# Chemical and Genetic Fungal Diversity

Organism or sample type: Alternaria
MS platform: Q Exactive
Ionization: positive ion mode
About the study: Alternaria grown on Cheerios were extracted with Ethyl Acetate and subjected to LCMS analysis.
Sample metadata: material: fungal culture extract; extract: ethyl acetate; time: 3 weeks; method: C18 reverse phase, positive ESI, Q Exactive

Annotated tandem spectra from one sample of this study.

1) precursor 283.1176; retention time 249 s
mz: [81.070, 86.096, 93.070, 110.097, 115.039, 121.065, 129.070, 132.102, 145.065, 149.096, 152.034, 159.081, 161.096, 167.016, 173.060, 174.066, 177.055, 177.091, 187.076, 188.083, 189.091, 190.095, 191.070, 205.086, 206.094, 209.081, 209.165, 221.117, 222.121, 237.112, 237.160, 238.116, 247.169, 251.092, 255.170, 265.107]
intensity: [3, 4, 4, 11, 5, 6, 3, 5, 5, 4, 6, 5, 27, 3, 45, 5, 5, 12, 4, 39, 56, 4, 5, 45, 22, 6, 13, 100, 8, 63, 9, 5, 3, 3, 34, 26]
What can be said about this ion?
Ion C14H19O6+, likely [M+H]+ of C14H18O6; structure open. Confidence 0.91.
Annotated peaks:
  115.039 C5H7O3+
  121.065 C8H9O+
  145.065 C10H9O+
  159.081 C11H11O+
  161.096 C11H13O+
  173.060 C11H9O2+
  177.055 C10H9O3+
  177.091 C11H13O2+
  187.076 C12H11O2+ (C2H8O4 lost)
  188.083 C12H12O2+•
  189.091 C12H13O2+ (C2H6O4 lost)
  191.070 C11H11O3+ (C3H8O3 lost)
  205.086 C12H13O3+ (C2H6O3 lost)
  206.094 C12H14O3+•
  209.081 C11H13O4+ (C3H6O2 lost)
  221.117 C13H17O3+ (CH2O3 lost)
  237.112 C13H17O4+ (CH2O2 lost)
  265.107 C14H17O5+ (H2O lost)

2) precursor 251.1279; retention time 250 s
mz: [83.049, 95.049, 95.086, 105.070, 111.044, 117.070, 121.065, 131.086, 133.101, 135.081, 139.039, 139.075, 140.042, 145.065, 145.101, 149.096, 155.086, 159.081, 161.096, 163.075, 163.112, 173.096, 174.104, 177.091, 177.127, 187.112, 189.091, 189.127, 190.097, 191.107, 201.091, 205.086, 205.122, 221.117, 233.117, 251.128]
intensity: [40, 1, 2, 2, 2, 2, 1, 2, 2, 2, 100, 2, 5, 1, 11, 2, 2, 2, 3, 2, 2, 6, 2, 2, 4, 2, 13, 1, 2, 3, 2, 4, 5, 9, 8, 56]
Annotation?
Ion C14H19O4+, likely [M+H]+ of C14H18O4; structure open. Class: Pyrans. Confidence 0.97.
Annotated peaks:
  83.049 C5H7O+
  139.039 C7H7O3+
  145.101 C11H13+
  173.096 C12H13O+ (C2H6O3 lost)
  189.091 C12H13O2+ (C2H6O2 lost)
  205.122 C13H17O2+ (CH2O2 lost)
  221.117 C13H17O3+ (CH2O lost)
  233.117 C14H17O3+ (H2O lost)
  251.128 precursor

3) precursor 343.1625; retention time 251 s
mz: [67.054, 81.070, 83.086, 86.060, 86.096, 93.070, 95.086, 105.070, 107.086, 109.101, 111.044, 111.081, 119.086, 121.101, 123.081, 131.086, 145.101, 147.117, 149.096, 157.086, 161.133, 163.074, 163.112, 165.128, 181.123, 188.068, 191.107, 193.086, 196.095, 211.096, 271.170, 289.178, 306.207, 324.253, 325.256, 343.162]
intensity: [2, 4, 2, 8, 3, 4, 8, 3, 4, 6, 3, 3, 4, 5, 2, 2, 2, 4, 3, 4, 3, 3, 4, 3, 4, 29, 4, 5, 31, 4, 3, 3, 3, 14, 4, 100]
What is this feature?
Ion C17H24N2NaO4+, likely [M+Na]+ of C17H24N2O4; structure open. Another ion of the same compound would help confirm this. Confidence 0.93.
Annotated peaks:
  67.054 C5H7+
  81.070 C6H9+
  83.086 C6H11+
  86.060 C4H8NO+
  86.096 C5H12N+
  93.070 C7H9+
  95.086 C7H11+
  105.070 C8H9+
  107.086 C8H11+
  109.101 C8H13+
  111.044 C6H7O2+
  111.081 C7H11O+
  119.086 C9H11+
  123.081 C8H11O+
  131.086 C10H11+
  145.101 C11H13+
  147.117 C11H15+
  149.096 C10H13O+
  157.086 C8H13O3+
  161.133 C12H17+
  163.112 C11H15O+
  165.128 C11H17O+
  181.123 C11H17O2+
  188.068 C9H11NNaO2+
  191.107 C12H15O2+
  193.086 C11H13O3+
  196.095 C8H15NNaO3+
  211.096 C11H15O4+
  343.162 precursor

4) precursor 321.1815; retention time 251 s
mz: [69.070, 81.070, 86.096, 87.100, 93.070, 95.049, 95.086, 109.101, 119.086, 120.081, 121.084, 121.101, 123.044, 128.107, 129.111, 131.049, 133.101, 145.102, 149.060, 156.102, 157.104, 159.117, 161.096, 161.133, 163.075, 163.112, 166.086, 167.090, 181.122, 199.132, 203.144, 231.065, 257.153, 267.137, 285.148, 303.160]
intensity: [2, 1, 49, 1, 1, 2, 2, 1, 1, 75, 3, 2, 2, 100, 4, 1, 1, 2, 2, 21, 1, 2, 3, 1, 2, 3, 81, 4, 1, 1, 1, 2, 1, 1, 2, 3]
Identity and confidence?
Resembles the [M+H]+ spectrum of Valylphenylalanine (CC(C)C(N)C(=O)NC(Cc1ccccc1)C(=O)O, m/z 265.1547); the precursor differs by +C3H4O. So [M+H]+ of C17H24N2O4. The formula is firmer than the structure.
Annotated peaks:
  81.070 C6H9+
  93.070 C7H9+
  120.081 C8H10N+
  128.107 C7H14NO+
  131.049 C9H7O+
  149.060 C9H9O2+
  161.096 C11H13O+
  163.075 C10H11O2+
  166.086 C9H12NO2+

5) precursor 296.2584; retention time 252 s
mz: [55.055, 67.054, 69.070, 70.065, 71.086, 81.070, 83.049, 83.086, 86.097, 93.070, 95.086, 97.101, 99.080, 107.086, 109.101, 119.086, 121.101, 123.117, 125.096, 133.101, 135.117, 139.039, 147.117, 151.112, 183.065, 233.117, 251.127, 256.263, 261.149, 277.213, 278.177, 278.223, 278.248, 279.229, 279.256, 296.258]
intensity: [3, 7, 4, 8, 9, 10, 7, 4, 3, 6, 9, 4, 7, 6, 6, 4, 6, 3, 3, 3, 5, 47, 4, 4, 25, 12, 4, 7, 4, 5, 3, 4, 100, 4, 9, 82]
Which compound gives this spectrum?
Composition C18H34NO2+; not identified further. Confidence 0.99.
Annotated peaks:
  67.054 C5H7+
  69.070 C5H9+
  70.065 C4H8N+
  71.086 C5H11+
  81.070 C6H9+
  83.049 C5H7O+
  83.086 C6H11+
  93.070 C7H9+
  95.086 C7H11+
  97.101 C7H13+
  99.080 C6H11O+
  107.086 C8H11+
  109.101 C8H13+
  135.117 C10H15+
  147.117 C11H15+
  278.248 C18H32NO+ (H2O lost)
  296.258 precursor

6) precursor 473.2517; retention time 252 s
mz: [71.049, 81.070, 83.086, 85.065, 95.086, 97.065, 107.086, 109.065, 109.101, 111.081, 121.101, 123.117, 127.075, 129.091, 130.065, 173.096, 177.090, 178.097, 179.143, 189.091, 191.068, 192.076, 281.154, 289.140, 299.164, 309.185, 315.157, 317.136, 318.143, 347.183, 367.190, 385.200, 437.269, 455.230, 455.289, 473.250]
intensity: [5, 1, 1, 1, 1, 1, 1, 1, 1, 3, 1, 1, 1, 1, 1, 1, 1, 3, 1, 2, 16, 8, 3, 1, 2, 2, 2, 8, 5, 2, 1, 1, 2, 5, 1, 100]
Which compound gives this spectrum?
Ion C25H38NaO7+, likely [M+Na]+ of C25H38O7; structure open. Confidence 0.92.
Annotated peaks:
  71.049 C4H7O+
  81.070 C6H9+
  83.086 C6H11+
  85.065 C5H9O+
  95.086 C7H11+
  97.065 C6H9O+
  107.086 C8H11+
  109.065 C7H9O+
  109.101 C8H13+
  111.081 C7H11O+
  123.117 C9H15+
  127.075 C7H11O2+
  129.091 C7H13O2+
  173.096 C12H13O+
  179.143 C12H19O+
  189.091 C12H13O2+
  191.068 C9H12NaO3+
  299.164 C19H23O3+
  315.157 C17H24NaO4+
  317.136 C16H22NaO5+
  318.143 C16H23NaO5+•
  347.183 C18H28NaO5+
  367.190 C23H27O4+
  473.250 precursor

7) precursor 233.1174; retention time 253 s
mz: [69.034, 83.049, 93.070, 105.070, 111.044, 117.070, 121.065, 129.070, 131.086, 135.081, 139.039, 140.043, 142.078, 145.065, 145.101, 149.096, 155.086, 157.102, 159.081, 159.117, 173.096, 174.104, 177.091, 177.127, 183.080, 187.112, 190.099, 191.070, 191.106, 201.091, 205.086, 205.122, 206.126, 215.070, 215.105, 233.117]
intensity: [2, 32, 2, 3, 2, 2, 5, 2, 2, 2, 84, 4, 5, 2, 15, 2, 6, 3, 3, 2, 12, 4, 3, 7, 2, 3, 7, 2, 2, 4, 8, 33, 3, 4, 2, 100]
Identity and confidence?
Composition C14H17O3+; not identified further. Confidence 1.00.
Annotated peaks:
  83.049 C5H7O+
  121.065 C8H9O+
  139.039 C7H7O3+ (C7H10 lost)
  145.101 C11H13+ (C3H4O3 lost)
  155.086 C12H11+ (C2H6O3 lost)
  173.096 C12H13O+ (C2H4O2 lost)
  177.127 C12H17O+ (C2O2 lost)
  201.091 C13H13O2+ (CH4O lost)
  205.086 C12H13O3+ (C2H4 lost)
  205.122 C13H17O2+ (CO lost)
  233.117 precursor

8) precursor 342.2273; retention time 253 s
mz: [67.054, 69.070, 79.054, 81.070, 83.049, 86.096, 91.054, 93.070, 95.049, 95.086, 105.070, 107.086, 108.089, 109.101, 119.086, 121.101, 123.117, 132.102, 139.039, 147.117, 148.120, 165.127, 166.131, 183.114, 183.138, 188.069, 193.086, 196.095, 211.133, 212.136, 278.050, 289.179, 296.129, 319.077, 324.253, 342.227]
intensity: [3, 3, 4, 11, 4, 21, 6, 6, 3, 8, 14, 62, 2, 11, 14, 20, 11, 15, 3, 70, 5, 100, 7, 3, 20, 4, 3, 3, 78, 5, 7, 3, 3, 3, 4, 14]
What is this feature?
Ion C18H32NO5+, likely [M+H]+ of C18H31NO5; structure open. Confidence 0.88.
Annotated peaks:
  79.054 C6H7+
  81.070 C6H9+
  86.096 C5H12N+
  91.054 C7H7+
  93.070 C7H9+
  95.086 C7H11+
  105.070 C8H9+
  107.086 C8H11+
  109.101 C8H13+
  119.086 C9H11+
  123.117 C9H15+
  132.102 C6H14NO2+
  147.117 C11H15+
  165.127 C11H17O+
  183.138 C11H19O2+
  211.133 C12H19O3+
  342.227 precursor

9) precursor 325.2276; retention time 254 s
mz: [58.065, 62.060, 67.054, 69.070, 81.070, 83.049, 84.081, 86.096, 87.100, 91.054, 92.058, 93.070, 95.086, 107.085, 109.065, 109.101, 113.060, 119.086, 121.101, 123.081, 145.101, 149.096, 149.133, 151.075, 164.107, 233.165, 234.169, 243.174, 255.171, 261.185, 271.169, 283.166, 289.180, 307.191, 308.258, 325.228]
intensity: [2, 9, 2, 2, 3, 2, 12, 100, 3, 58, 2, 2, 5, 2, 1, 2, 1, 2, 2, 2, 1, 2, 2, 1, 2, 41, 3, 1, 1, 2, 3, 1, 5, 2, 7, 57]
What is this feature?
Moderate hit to Denatonium, CC[N+](CC)(CC(=O)Nc1c(C)cccc1C)Cc1ccccc1; C21H29N2O as [M]+. The formula is firmer than the structure.
Annotated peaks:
  58.065 C3H8N+
  84.081 C5H10N+
  86.096 C5H12N+
  91.054 C7H7+
  233.165 C14H21N2O+ (C7H8 lost)
  325.228 precursor

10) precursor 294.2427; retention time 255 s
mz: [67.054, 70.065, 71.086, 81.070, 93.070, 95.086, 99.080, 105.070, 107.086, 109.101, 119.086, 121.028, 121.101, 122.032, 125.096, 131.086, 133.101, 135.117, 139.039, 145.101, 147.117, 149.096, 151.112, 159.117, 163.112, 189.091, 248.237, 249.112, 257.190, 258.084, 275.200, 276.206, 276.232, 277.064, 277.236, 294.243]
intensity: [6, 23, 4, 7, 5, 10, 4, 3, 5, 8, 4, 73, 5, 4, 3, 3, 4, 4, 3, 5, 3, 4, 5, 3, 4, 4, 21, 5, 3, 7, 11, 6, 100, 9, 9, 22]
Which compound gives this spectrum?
Composition C18H32NO2+; not identified further. Confidence 1.00.
Annotated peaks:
  67.054 C5H7+
  81.070 C6H9+
  93.070 C7H9+
  95.086 C7H11+
  99.080 C6H11O+
  107.086 C8H11+
  109.101 C8H13+
  119.086 C9H11+
  121.028 C7H5O2+
  133.101 C10H13+
  145.101 C11H13+
  151.112 C10H15O+
  248.237 C17H30N+ (CH2O2 lost)
  276.232 C18H30NO+ (H2O lost)
  294.243 precursor

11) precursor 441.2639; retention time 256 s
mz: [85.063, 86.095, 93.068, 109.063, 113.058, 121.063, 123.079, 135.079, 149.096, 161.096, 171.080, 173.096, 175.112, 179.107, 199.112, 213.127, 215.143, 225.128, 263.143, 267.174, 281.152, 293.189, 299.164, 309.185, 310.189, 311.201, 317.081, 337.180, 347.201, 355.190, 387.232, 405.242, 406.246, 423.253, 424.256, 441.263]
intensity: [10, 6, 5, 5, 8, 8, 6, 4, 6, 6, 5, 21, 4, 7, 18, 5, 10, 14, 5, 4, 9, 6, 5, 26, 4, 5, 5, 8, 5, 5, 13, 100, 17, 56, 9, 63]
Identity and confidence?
Composition C27H37O5+; not identified further. Confidence 1.00.
Annotated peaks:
  149.096 C10H13O+
  161.096 C11H13O+
  171.080 C12H11O+
  173.096 C12H13O+
  175.112 C12H15O+
  179.107 C11H15O2+
  199.112 C14H15O+
  213.127 C15H17O+
  215.143 C15H19O+
  225.128 C16H17O+
  263.143 C19H19O+
  267.174 C19H23O+
  293.189 C21H25O+
  299.164 C19H23O3+
  309.185 C21H25O2+
  311.201 C21H27O2+
  337.180 C22H25O3+
  347.201 C24H27O2+ (C3H10O3 lost)
  355.190 C22H27O4+ (C5H10O lost)
  387.232 C27H31O2+ (3 H2O lost)
  405.242 C27H33O3+ (2 H2O lost)
  423.253 C27H35O4+ (H2O lost)
  441.263 precursor

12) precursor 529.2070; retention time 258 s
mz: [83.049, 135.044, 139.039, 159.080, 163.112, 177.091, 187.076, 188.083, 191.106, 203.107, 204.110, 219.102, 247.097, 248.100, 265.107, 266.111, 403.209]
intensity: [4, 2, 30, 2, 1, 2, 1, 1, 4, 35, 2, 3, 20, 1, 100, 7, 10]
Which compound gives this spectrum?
Composition C28H33O10+; not identified further. Confidence 0.99.
Annotated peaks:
  83.049 C5H7O+
  139.039 C7H7O3+
  203.107 C13H15O2+
  247.097 C14H15O4+
  265.107 C14H17O5+

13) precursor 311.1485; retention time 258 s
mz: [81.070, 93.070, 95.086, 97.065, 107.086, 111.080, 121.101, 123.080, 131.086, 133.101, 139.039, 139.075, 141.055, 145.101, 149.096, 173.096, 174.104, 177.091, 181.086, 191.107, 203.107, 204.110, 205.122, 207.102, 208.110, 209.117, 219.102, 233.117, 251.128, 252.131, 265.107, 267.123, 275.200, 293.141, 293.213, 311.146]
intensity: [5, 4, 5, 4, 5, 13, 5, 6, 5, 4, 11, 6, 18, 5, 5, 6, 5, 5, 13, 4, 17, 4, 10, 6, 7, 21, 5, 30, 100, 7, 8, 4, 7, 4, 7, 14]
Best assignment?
Ion C16H23O6+, likely [M+H]+ of C16H22O6; structure open. Confidence 0.98.
Annotated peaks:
  81.070 C6H9+
  93.070 C7H9+
  95.086 C7H11+
  97.065 C6H9O+
  107.086 C8H11+
  111.080 C7H11O+
  123.080 C8H11O+
  131.086 C10H11+
  139.039 C7H7O3+
  139.075 C8H11O2+
  141.055 C7H9O3+
  145.101 C11H13+
  149.096 C10H13O+
  173.096 C12H13O+
  177.091 C11H13O2+
  181.086 C10H13O3+
  191.107 C12H15O2+
  203.107 C13H15O2+
  205.122 C13H17O2+
  207.102 C12H15O3+
  209.117 C12H17O3+
  219.102 C13H15O3+ (C3H8O3 lost)
  233.117 C14H17O3+ (C2H6O3 lost)
  251.128 C14H19O4+ (C2H4O2 lost)
  265.107 C14H17O5+ (C2H6O lost)
  267.123 C14H19O5+ (C2H4O lost)
  311.146 precursor

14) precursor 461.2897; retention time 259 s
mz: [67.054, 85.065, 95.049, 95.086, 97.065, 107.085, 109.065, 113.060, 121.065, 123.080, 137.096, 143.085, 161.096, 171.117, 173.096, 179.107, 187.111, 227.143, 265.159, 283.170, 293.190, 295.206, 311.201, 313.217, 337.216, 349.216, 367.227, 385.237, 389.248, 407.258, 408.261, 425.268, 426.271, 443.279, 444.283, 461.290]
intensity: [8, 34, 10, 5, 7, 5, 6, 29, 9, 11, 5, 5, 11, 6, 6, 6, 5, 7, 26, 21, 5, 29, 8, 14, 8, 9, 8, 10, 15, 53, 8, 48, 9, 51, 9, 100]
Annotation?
Composition C27H41O6+; not identified further. Confidence 1.00.
Annotated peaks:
  67.054 C5H7+
  85.065 C5H9O+
  95.049 C6H7O+
  95.086 C7H11+
  97.065 C6H9O+
  107.085 C8H11+
  109.065 C7H9O+
  113.060 C6H9O2+
  121.065 C8H9O+
  123.080 C8H11O+
  137.096 C9H13O+
  143.085 C11H11+
  161.096 C11H13O+
  171.117 C13H15+
  173.096 C12H13O+
  179.107 C11H15O2+
  187.111 C13H15O+
  227.143 C16H19O+
  283.170 C19H23O2+
  295.206 C21H27O+
  311.201 C21H27O2+
  313.217 C21H29O2+
  349.216 C24H29O2+
  367.227 C24H31O3+ (C3H10O3 lost)
  385.237 C24H33O4+ (C3H8O2 lost)
  389.248 C27H33O2+ (H8O4 lost)
  407.258 C27H35O3+ (3 H2O lost)
  425.268 C27H37O4+ (2 H2O lost)
  443.279 C27H39O5+ (H2O lost)
  461.290 precursor

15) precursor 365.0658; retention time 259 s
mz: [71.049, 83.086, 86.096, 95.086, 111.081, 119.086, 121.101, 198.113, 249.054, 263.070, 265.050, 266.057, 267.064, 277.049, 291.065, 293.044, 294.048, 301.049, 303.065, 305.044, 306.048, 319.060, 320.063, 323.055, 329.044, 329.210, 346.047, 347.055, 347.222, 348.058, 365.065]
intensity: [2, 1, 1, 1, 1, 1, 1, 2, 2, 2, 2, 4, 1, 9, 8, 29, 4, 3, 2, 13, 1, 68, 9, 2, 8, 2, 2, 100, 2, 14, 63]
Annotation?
Ion C20H13O7+, likely [M+H]+ of C20H12O7; structure open. Confidence 0.97.
Annotated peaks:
  277.049 C17H9O4+ (C3H4O3 lost)
  291.065 C18H11O4+ (C2H2O3 lost)
  293.044 C17H9O5+ (C3H4O2 lost)
  319.060 C19H11O5+ (CH2O2 lost)
  347.055 C20H11O6+ (H2O lost)
  365.065 precursor

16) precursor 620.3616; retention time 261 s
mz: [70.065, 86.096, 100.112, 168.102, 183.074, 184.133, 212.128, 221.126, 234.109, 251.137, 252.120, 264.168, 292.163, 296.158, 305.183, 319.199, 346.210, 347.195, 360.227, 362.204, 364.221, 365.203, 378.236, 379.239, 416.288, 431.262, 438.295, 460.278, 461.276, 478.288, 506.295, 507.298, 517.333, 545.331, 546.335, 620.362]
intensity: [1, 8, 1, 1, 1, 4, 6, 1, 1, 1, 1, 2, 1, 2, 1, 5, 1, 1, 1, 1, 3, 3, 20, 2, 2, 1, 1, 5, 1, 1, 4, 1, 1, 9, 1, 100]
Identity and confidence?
Ion C29H51N5NaO8+, likely [M+Na]+ of C29H51N5O8; structure open. Confidence 0.94.
Annotated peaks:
  70.065 C4H8N+
  86.096 C5H12N+
  100.112 C6H14N+
  168.102 C9H14NO2+
  183.074 C6H12N2NaO3+
  184.133 C10H18NO2+
  212.128 C11H18NO3+
  221.126 C10H18N2NaO2+
  251.137 C11H20N2NaO3+
  264.168 C12H23N3NaO2+
  296.158 C12H23N3NaO4+
  347.195 C17H28N2NaO4+
  364.221 C17H31N3NaO4+
  365.203 C14H29N4O7+
  506.295 C23H41N5NaO6+
  545.331 C27H46N4NaO6+ (C2H5NO2 lost)
  620.362 precursor

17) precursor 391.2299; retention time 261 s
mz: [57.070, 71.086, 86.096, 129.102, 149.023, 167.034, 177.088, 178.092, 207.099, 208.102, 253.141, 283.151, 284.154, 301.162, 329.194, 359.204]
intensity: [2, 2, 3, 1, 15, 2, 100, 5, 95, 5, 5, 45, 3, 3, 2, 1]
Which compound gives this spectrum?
Hexa(methoxymethyl)melamine, C15H30N6O6, [M+H]+, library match (level 2). SMILES COCN(COC)c1nc(N(COC)COC)nc(N(COC)COC)n1.
Annotated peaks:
  177.088 C7H9N6+
  207.099 C8H11N6O+
  301.162 C11H21N6O4+ (C4H10O2 lost)
  329.194 C13H25N6O4+ (C2H6O2 lost)

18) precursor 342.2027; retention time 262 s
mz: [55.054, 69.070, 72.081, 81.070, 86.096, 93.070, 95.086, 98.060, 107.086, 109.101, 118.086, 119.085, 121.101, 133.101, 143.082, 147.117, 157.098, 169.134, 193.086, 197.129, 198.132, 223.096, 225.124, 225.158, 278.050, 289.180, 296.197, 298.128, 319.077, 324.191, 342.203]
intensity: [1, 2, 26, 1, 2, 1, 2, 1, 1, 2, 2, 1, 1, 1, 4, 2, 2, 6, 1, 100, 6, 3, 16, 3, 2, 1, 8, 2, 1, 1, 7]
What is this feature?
Ion C16H28N3O5+, likely [M+H]+ of C16H27N3O5; structure open. Class: Carboxylic acids and derivatives. Confidence 0.84.
Annotated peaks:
  72.081 C4H10N+
  143.082 C6H11N2O2+
  169.134 C9H17N2O+
  197.129 C10H17N2O2+
  225.124 C11H17N2O3+
  296.197 C15H26N3O3+ (CH2O2 lost)
  342.203 precursor
